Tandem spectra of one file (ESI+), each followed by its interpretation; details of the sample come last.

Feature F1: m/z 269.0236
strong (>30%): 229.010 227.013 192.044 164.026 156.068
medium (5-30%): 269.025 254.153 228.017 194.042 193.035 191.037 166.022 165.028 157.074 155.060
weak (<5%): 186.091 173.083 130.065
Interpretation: Ion C12H11Cl2N2O+, likely [M+H]+ of C12H10Cl2N2O; structure open. Retention time: 7.9 min.
Peak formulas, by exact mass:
  m/z 130.065 C9H8N+
  m/z 155.060 C10H7N2+
  m/z 156.068 C10H8N2+•
  m/z 164.026 C9H7ClN+
  m/z 191.037 C10H8ClN2+ loss of C2H3ClO
  m/z 192.044 C10H9ClN2+•
  m/z 227.013 C10H9Cl2N2+ loss of C2H2O
  m/z 269.025 precursor
Ranked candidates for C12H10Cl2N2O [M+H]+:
  CC(=O)Nc1c(Cl)cccc1-c1c[nH]cc1Cl (in silico) (12%)
  something else (88%)

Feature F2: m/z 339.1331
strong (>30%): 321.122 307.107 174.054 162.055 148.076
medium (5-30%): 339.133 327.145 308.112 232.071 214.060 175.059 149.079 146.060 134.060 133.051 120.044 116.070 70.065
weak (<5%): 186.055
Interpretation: Ion C19H19N2O4+, likely [M+H]+ of C19H18N2O4; structure open. Retention time: 7.9 min.
Peak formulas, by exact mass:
  m/z 70.065 C4H8N+
  m/z 116.070 C5H10NO2+
  m/z 120.044 C7H6NO+
  m/z 134.060 C8H8NO+
  m/z 146.060 C9H8NO+
  m/z 148.076 C9H10NO+
  m/z 162.055 C9H8NO2+
  m/z 174.054 C10H8NO2+
  m/z 186.055 C11H8NO2+
  m/z 307.107 C18H15N2O3+ loss of CH4O
  m/z 321.122 C19H17N2O3+ loss of H2O
  m/z 339.133 precursor
Ranked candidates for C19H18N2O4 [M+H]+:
  COC(=O)c1ccc(C)c(NC(=O)c2cc3ccc(OC)cc3[nH]2)c1 (18%)
  something else (82%)

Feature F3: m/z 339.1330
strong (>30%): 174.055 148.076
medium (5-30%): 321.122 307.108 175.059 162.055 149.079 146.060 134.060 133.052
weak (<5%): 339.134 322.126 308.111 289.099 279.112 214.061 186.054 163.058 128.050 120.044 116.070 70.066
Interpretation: Ion C19H19N2O4+, likely [M+H]+ of C19H18N2O4; structure open. Retention time: 8.0 min.
Peak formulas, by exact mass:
  m/z 134.060 C8H8NO+
  m/z 146.060 C9H8NO+
  m/z 148.076 C9H10NO+
  m/z 162.055 C9H8NO2+
  m/z 174.055 C10H8NO2+
  m/z 186.054 C11H8NO2+
  m/z 307.108 C18H15N2O3+ loss of CH4O
  m/z 321.122 C19H17N2O3+ loss of H2O
  m/z 339.134 precursor
Ranked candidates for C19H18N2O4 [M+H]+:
  COC(=O)c1ccc(C)c(NC(=O)c2cc3ccc(OC)cc3[nH]2)c1 (18%)
  something else (82%)

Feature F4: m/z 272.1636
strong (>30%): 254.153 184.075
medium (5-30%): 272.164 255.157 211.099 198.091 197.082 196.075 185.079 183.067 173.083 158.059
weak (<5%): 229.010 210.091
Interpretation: Formula C17H21NO2 ([M+H]+), rings plus double bonds: 8. No structure assigned. Retention time: 8.0 min.
Peak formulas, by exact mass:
  m/z 158.059 C10H8NO+
  m/z 184.075 C12H10NO+ loss of C5H12O
  m/z 197.082 C13H11NO+•
  m/z 198.091 C13H12NO+ loss of C4H10O
  m/z 254.153 C17H20NO+ loss of H2O
  m/z 272.164 precursor

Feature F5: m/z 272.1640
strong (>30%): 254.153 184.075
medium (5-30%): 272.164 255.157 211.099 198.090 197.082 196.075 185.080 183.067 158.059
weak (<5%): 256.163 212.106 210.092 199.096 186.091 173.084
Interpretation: Formula only (level 4): C17H21NO2, [M+H]+. Retention time: 8.0 min.
Peak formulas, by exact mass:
  m/z 158.059 C10H8NO+
  m/z 183.067 C12H9NO+•
  m/z 184.075 C12H10NO+ loss of C5H12O
  m/z 198.090 C13H12NO+ loss of C4H10O
  m/z 254.153 C17H20NO+ loss of H2O
  m/z 272.164 precursor

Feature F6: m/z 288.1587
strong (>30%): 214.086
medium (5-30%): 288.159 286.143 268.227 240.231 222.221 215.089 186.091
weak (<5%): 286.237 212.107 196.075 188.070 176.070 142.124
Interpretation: Ion C17H22NO3+, likely [M+H]+ of C17H21NO3; structure open. Retention time: 8.1 min.
Peak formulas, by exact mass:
  m/z 176.070 C10H10NO2+
  m/z 186.091 C12H12NO+
  m/z 212.107 C14H14NO+ loss of C3H8O2
  m/z 214.086 C13H12NO2+ loss of C4H10O
  m/z 288.159 precursor

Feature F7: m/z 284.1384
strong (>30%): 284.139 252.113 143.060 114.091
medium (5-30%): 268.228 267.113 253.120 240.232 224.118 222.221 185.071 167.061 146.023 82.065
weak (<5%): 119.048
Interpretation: Ion formula probably C16H18N3O2+. Retention time: 8.1 min.
Peak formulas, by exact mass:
  m/z 82.065 C5H8N+
  m/z 114.091 C6H12NO+
  m/z 119.048 C8H7O+
  m/z 143.060 C9H7N2+
  m/z 167.061 C11H7N2+
  m/z 185.071 C11H9N2O+ loss of C5H9NO
  m/z 224.118 C14H14N3+ loss of C2H4O2
  m/z 252.113 C15H14N3O+ loss of CH4O
  m/z 253.120 C15H15N3O+•
  m/z 267.113 C16H15N2O2+ loss of NH3
  m/z 284.139 precursor

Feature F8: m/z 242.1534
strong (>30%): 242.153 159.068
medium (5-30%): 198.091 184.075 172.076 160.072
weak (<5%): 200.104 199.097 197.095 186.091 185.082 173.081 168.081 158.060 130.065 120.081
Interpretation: Ion formula C16H20NO+; adduct and structure open. Class: Quinolines and derivatives. Retention time: 8.2 min.
Peak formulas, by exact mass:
  m/z 130.065 C9H8N+
  m/z 158.060 C10H8NO+ loss of C6H12
  m/z 159.068 C10H9NO+•
  m/z 172.076 C11H10NO+ loss of C5H10
  m/z 184.075 C12H10NO+ loss of C4H10
  m/z 186.091 C12H12NO+ loss of C4H8
  m/z 198.091 C13H12NO+ loss of C3H8
  m/z 242.153 precursor

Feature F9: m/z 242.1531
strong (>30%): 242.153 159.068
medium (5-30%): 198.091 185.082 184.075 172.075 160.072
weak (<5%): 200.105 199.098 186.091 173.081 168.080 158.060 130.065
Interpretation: Ion formula C16H20NO+; adduct and structure open. Retention time: 8.2 min.
Peak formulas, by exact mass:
  m/z 130.065 C9H8N+
  m/z 158.060 C10H8NO+ loss of C6H12
  m/z 159.068 C10H9NO+•
  m/z 172.075 C11H10NO+ loss of C5H10
  m/z 184.075 C12H10NO+ loss of C4H10
  m/z 186.091 C12H12NO+ loss of C4H8
  m/z 198.091 C13H12NO+ loss of C3H8
  m/z 242.153 precursor

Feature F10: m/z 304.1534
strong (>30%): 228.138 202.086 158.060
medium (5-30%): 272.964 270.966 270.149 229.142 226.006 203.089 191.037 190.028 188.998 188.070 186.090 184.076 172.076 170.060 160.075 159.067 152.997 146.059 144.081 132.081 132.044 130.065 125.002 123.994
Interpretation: Ion C17H22NO4+, likely [M+H]+ of C17H21NO4; structure open. Retention time: 8.2 min.
Peak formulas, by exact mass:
  m/z 130.065 C9H8N+
  m/z 132.044 C8H6NO+
  m/z 132.081 C9H10N+
  m/z 144.081 C10H10N+
  m/z 146.059 C9H8NO+
  m/z 158.060 C10H8NO+
  m/z 160.075 C10H10NO+
  m/z 170.060 C11H8NO+
  m/z 172.076 C11H10NO+
  m/z 184.076 C12H10NO+
  m/z 188.070 C11H10NO2+
  m/z 202.086 C12H12NO2+
  m/z 228.138 C15H18NO+ loss of C2H4O3

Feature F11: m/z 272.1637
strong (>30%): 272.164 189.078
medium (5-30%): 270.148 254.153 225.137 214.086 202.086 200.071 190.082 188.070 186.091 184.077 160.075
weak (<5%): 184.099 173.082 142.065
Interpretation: Ion C17H22NO2+, likely [M+H]+ of C17H21NO2; structure open. Class: Quinolines and derivatives. Retention time: 8.3 min.
Peak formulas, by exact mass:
  m/z 142.065 C10H8N+
  m/z 160.075 C10H10NO+
  m/z 173.082 C11H11NO+•
  m/z 186.091 C12H12NO+ loss of C5H10O
  m/z 188.070 C11H10NO2+ loss of C6H12
  m/z 189.078 C11H11NO2+•
  m/z 200.071 C12H10NO2+ loss of C5H12
  m/z 202.086 C12H12NO2+ loss of C5H10
  m/z 214.086 C13H12NO2+ loss of C4H10
  m/z 254.153 C17H20NO+ loss of H2O
  m/z 272.164 precursor

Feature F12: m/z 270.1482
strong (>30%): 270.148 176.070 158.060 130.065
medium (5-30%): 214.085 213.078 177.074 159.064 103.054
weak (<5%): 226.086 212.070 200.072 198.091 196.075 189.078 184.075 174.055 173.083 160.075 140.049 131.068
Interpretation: Ion C17H20NO2+, likely [M+H]+ of C17H19NO2; structure open. Retention time: 8.4 min.
Peak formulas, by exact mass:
  m/z 103.054 C8H7+
  m/z 130.065 C9H8N+
  m/z 140.049 C10H6N+
  m/z 158.060 C10H8NO+
  m/z 160.075 C10H10NO+
  m/z 174.055 C10H8NO2+ loss of C7H12
  m/z 176.070 C10H10NO2+ loss of C7H10
  m/z 184.075 C12H10NO+ loss of C5H10O
  m/z 196.075 C13H10NO+ loss of C4H10O
  m/z 198.091 C13H12NO+ loss of C4H8O
  m/z 212.070 C13H10NO2+ loss of C4H10
  m/z 213.078 C13H11NO2+•
  m/z 226.086 C14H12NO2+ loss of C3H8
  m/z 270.148 precursor

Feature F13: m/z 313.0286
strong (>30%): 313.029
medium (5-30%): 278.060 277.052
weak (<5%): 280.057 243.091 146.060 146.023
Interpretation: Ion C17H11Cl2N2+, likely [M+H]+ of C17H10Cl2N2; structure open. Retention time: 8.4 min.
Peak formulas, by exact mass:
  m/z 243.091 C17H11N2+ loss of Cl2
  m/z 277.052 C17H10ClN2+ loss of HCl
  m/z 278.060 C17H11ClN2+•
  m/z 313.029 precursor
Ranked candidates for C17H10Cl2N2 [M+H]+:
  2-(3,4-dichlorophenyl)imidazo[2,1-a]isoquinoline, Clc1ccc(-c2cn3ccc4ccccc4c3n2)cc1Cl (6%)
  Clc1ccc(-c2cn3ccc4ccccc4c3n2)c(Cl)c1 (in silico) (6%)
  something else (88%)

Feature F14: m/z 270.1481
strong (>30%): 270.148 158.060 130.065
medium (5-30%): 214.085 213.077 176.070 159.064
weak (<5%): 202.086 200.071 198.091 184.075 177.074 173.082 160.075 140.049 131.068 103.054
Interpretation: Ion C17H20NO2+, likely [M+H]+ of C17H19NO2; structure open. Retention time: 8.4 min.
Peak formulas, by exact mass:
  m/z 103.054 C8H7+
  m/z 130.065 C9H8N+
  m/z 140.049 C10H6N+
  m/z 158.060 C10H8NO+
  m/z 160.075 C10H10NO+
  m/z 176.070 C10H10NO2+ loss of C7H10
  m/z 184.075 C12H10NO+ loss of C5H10O
  m/z 198.091 C13H12NO+ loss of C4H8O
  m/z 200.071 C12H10NO2+ loss of C5H10
  m/z 202.086 C12H12NO2+ loss of C5H8
  m/z 213.077 C13H11NO2+•
  m/z 214.085 C13H12NO2+ loss of C4H8
  m/z 270.148 precursor

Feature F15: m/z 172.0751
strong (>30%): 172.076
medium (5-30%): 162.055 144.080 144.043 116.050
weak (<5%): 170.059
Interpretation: Ion formula C11H10NO+; adduct and structure open. Retention time: 8.5 min.
Peak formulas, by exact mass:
  m/z 116.050 C8H6N+ loss of C3H4O
  m/z 144.043 C9H6NO+ loss of C2H4
  m/z 144.080 C10H10N+ loss of CO
  m/z 172.076 precursor

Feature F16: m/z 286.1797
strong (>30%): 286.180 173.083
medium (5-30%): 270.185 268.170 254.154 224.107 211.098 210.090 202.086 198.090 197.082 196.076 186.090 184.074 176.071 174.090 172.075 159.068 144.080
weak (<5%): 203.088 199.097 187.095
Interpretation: Ion C18H24NO2+, likely [M+H]+ of C18H23NO2; structure open. Class: Quinolines and derivatives. Retention time: 8.5 min.
Peak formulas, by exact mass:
  m/z 144.080 C10H10N+
  m/z 159.068 C10H9NO+•
  m/z 172.075 C11H10NO+
  m/z 173.083 C11H11NO+•
  m/z 174.090 C11H12NO+
  m/z 176.071 C10H10NO2+
  m/z 186.090 C12H12NO+
  m/z 198.090 C13H12NO+ loss of C5H12O
  m/z 202.086 C12H12NO2+ loss of C6H12
  m/z 211.098 C14H13NO+•
  m/z 224.107 C15H14NO+ loss of C3H10O
  m/z 254.154 C17H20NO+ loss of CH4O
  m/z 268.170 C18H22NO+ loss of H2O
  m/z 286.180 precursor
Ranked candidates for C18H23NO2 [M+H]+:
  1-hydroxy-3-methyl-2-[(E)-oct-2-enyl]quinolin-4-one, CCCCCC=CCc1c(C)c(=O)c2ccccc2n1O (30%)
  something else (70%)

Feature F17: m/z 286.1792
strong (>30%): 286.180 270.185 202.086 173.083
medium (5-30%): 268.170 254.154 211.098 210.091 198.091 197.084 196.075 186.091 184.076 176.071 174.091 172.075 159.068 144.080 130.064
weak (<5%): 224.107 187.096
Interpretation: Ion C18H24NO2+, likely [M+H]+ of C18H23NO2; structure open. Retention time: 8.5 min.
Peak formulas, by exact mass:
  m/z 144.080 C10H10N+
  m/z 159.068 C10H9NO+•
  m/z 172.075 C11H10NO+
  m/z 173.083 C11H11NO+•
  m/z 174.091 C11H12NO+
  m/z 176.071 C10H10NO2+
  m/z 184.076 C12H10NO+
  m/z 186.091 C12H12NO+
  m/z 197.084 C13H11NO+•
  m/z 198.091 C13H12NO+ loss of C5H12O
  m/z 202.086 C12H12NO2+ loss of C6H12
  m/z 224.107 C15H14NO+ loss of C3H10O
  m/z 254.154 C17H20NO+ loss of CH4O
  m/z 268.170 C18H22NO+ loss of H2O
  m/z 286.180 precursor
Ranked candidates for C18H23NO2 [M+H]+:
  1-hydroxy-3-methyl-2-[(E)-oct-2-enyl]quinolin-4-one, CCCCCC=CCc1c(C)c(=O)c2ccccc2n1O (30%)
  something else (70%)

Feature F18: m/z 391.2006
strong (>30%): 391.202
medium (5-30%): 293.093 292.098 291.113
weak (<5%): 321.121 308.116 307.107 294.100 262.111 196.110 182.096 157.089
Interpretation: Ion formula C24H27N2O3+; adduct and structure open. Retention time: 8.6 min.
Peak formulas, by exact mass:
  m/z 157.089 C11H11N+•
  m/z 182.096 C13H12N+
  m/z 196.110 C11H16O3+•
  m/z 262.111 C17H14N2O+•
  m/z 291.113 C18H15N2O2+
  m/z 292.098 C18H14NO3+ loss of C6H13N
  m/z 293.093 C17H13N2O3+ loss of C7H14
  m/z 294.100 C17H14N2O3+•
  m/z 307.107 C18H15N2O3+ loss of C6H12
  m/z 308.116 C18H16N2O3+•
  m/z 321.121 C19H17N2O3+ loss of C5H10
  m/z 391.202 precursor

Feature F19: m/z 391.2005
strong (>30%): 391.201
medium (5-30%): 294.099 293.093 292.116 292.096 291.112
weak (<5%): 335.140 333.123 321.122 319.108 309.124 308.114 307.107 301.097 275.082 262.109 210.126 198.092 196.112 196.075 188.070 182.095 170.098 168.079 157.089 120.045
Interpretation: Ion formula C24H27N2O3+; adduct and structure open. Retention time: 8.6 min.
Peak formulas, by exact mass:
  m/z 120.045 C7H6NO+
  m/z 157.089 C11H11N+•
  m/z 182.095 C10H14O3+•
  m/z 188.070 C11H10NO2+
  m/z 196.075 C13H10NO+
  m/z 196.112 C14H14N+
  m/z 198.092 C13H12NO+
  m/z 262.109 C17H14N2O+•
  m/z 275.082 C17H11N2O2+
  m/z 291.112 C18H15N2O2+
  m/z 292.096 C18H14NO3+ loss of C6H13N
  m/z 293.093 C17H13N2O3+ loss of C7H14
  m/z 294.099 C17H14N2O3+•
  m/z 307.107 C18H15N2O3+ loss of C6H12
  m/z 309.124 C18H17N2O3+ loss of C6H10
  m/z 319.108 C19H15N2O3+ loss of C5H12
  m/z 321.122 C19H17N2O3+ loss of C5H10
  m/z 333.123 C20H17N2O3+ loss of C4H10
  m/z 335.140 C20H19N2O3+ loss of C4H8
  m/z 391.201 precursor

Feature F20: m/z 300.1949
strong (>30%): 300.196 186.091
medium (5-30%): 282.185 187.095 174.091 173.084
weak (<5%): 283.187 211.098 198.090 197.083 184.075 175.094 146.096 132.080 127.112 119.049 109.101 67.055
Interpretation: Ion C19H26NO2+, likely [M+H]+ of C19H25NO2; structure open. Retention time: 8.6 min.
Peak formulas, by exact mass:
  m/z 127.112 C8H15O+
  m/z 146.096 C10H12N+
  m/z 173.084 C11H11NO+•
  m/z 174.091 C11H12NO+
  m/z 186.091 C12H12NO+
  m/z 282.185 C19H24NO+ loss of H2O
  m/z 300.196 precursor
Ranked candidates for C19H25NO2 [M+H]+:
  1-hydroxy-3-methyl-2-[(E)-non-2-enyl]quinolin-4-one, CCCCCCC=CCc1c(C)c(=O)c2ccccc2n1O (16%)
  1-methyl-2-(8-oxononyl)quinolin-4-one, CC(=O)CCCCCCCc1cc(=O)c2ccccc2n1C (3%)
  CCCCCCC1OC1Cc1[nH]c2ccccc2c(=O)c1C (in silico) (3%)
  something else (78%)

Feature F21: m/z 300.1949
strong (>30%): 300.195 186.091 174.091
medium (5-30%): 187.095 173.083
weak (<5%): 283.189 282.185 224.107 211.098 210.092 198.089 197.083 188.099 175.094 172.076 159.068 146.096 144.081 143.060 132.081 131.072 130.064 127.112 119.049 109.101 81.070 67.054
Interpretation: Ion C19H26NO2+, likely [M+H]+ of C19H25NO2; structure open. Retention time: 8.7 min.
Peak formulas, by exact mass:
  m/z 109.101 C8H13+
  m/z 127.112 C8H15O+
  m/z 146.096 C10H12N+
  m/z 173.083 C11H11NO+•
  m/z 174.091 C11H12NO+
  m/z 186.091 C12H12NO+
  m/z 282.185 C19H24NO+ loss of H2O
  m/z 300.195 precursor
Ranked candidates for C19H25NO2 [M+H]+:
  1-hydroxy-3-methyl-2-[(E)-non-2-enyl]quinolin-4-one, CCCCCCC=CCc1c(C)c(=O)c2ccccc2n1O (16%)
  1-methyl-2-(8-oxononyl)quinolin-4-one, CC(=O)CCCCCCCc1cc(=O)c2ccccc2n1C (3%)
  CCCCCCC1OC1Cc1[nH]c2ccccc2c(=O)c1C (in silico) (3%)
  something else (78%)

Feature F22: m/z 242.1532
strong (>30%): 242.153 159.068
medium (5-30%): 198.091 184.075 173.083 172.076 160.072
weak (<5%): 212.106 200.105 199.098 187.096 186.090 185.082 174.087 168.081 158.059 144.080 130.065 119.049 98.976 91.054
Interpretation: Ion formula C16H20NO+; adduct and structure open. Class: Quinolines and derivatives. Retention time: 8.7 min.
Peak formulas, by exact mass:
  m/z 119.049 C8H7O+
  m/z 158.059 C10H8NO+ loss of C6H12
  m/z 159.068 C10H9NO+•
  m/z 172.076 C11H10NO+ loss of C5H10
  m/z 173.083 C11H11NO+•
  m/z 184.075 C12H10NO+ loss of C4H10
  m/z 186.090 C12H12NO+ loss of C4H8
  m/z 198.091 C13H12NO+ loss of C3H8
  m/z 242.153 precursor

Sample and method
Organism: Burkholderia
Acquired on: impact
Medium: LB
Extract: ethyl acetate
Time: 48 h
Study: Burkholderia trimethoprim LB
Keywords: Burkholderia, Trimethoprim
Repository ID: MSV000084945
